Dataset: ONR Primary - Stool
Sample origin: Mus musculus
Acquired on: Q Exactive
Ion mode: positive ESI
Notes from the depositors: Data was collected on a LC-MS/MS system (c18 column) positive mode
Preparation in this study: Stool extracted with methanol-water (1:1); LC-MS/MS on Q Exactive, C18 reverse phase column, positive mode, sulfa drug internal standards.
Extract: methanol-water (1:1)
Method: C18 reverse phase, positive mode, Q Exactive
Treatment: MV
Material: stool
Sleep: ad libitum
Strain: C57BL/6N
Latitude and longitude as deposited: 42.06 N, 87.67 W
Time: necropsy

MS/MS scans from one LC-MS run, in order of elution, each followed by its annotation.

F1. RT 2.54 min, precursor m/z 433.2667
70.0655	46	C4H8N+
72.0811	46	C4H10N+
74.0602	74	C3H8NO+
84.0447	9	C4H6NO+
84.0811	24	C5H10N+
86.0965	100	C5H12N+
101.0712	24	C4H9N2O+
110.0716	13	C5H8N3+
118.0866	10	C5H12NO2+
120.0813	21	C8H10N+
127.0397	7	C6H7O3+
169.1337	7	C9H17N2O+
173.1286	59	C8H17N2O2+
185.1658	7	C10H21N2O+
187.1090	12
187.1441	81	C9H19N2O2+
201.1240	36	C9H17N2O3+
215.1401	39
219.1331	59	C9H19N2O4+
233.1501	24	C10H21N2O4+
245.1306	8
279.0481	8
Interpretation: Likely formula C19H36N4O7 ([M+H]+, ion C19H37N4O7+).

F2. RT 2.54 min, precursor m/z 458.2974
70.0655	58	C4H8N+
72.0811	7	C4H10N+
84.0810	26	C5H10N+
86.0965	41	C5H12N+
101.1075	6	C5H13N2+
116.0704	5	C5H10NO2+
129.1022	33	C6H13N2O+
130.0863	15	C6H12NO2+
142.1232	10	C8H16NO+
147.1128	31	C6H15N2O2+
181.0974	6	C9H13N2O2+
187.1442	15	C9H19N2O2+
209.1287	6	C11H17N2O2+
215.1398	6	C10H19N2O3+
226.1550	17	C11H20N3O2+
244.1655	100	C11H22N3O3+
245.1682	5
355.1967	4	C16H27N4O5+
440.2876	20	C21H38N5O5+ loss of H2O
458.2987	26	precursor
Interpretation: Likely formula C21H39N5O6 ([M+H]+, ion C21H40N5O6+). Class: Polypeptides.
Ranked candidates for C21H39N5O6 [M+H]+: CC(C)CC(N)C(=O)NC(C(=O)N1CCCC1C(=O)NC(CCCCN)C(=O)O)C(C)O (in silico): 0.12; none of these: 0.88

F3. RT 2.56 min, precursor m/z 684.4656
70.0655	28	C4H8N+
84.0809	21	C5H10N+
86.0965	100	C5H12N+
129.1022	25	C6H13N2O+
130.0866	10	C6H12NO2+
136.0753	14	C8H10NO+
147.1128	21	C6H15N2O2+
199.1803	51	C11H23N2O+
215.1392	17	C10H19N2O3+
219.0793	15	C14H9N3+•
226.1553	13	C11H20N3O2+
227.1755	45	C12H23N2O2+
244.1654	51	C11H22N3O3+
247.0741	13	C15H9N3O+•
304.0948	18	C15H10N7O+
345.2140	12	C15H29N4O5+
684.4703	19	precursor
Interpretation: Likely formula C33H61N7O8 ([M+H]+, ion C33H62N7O8+). Class: Polypeptides.

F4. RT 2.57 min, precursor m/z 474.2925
70.0655	19	C4H8N+
72.0810	13	C4H10N+
74.0603	15	C3H8NO+
84.0445	12	C4H6NO+
84.0810	6	C5H10N+
86.0966	100	C5H12N+
88.0395	5	C3H6NO2+
132.1017	22	C6H14NO2+
136.0757	6	C8H10NO+
143.1181	13	C7H15N2O+
157.1336	25	C8H17N2O+
159.0763	29	C6H11N2O3+
173.0919	6	C7H13N2O3+
185.1286	25	C9H17N2O2+
189.1231	16	C8H17N2O3+
197.1288	4	C10H17N2O2+
215.1386	4	C10H19N2O3+
242.1500	10	C11H20N3O3+
272.1604	9	C12H22N3O4+
286.1772	6
290.1705	20	C12H24N3O5+
343.1974	5	C15H27N4O5+
Interpretation: Likely formula C21H39N5O7 ([M+H]+, ion C21H40N5O7+).

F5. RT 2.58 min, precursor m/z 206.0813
91.0543	5	C7H7+
118.0651	15	C8H8N+ loss of C3H4O3
119.0492	7	C8H7O+ loss of C3H5NO2
120.0808	100	C8H10N+ loss of C3H2O3
121.0843	4
146.0600	15	C9H8NO+ loss of C2H4O2
147.0441	8	C9H7O2+ loss of C2H5NO
175.0389	8	C10H7O3+ loss of CH5N
188.0705	14	C11H10NO2+ loss of H2O
206.0813	9	precursor
Interpretation: Composition C11H12NO3+; not identified further.
Ranked candidates for C11H11NO3 [M+H]+: 3-(2,3-dihydroindol-1-yl)-3-oxopropanoic acid, O=C(O)CC(=O)N1CCc2ccccc21: 0.12; O=C(O)CC(=O)NC=Cc1ccccc1 (in silico): 0.03; none of these: 0.85
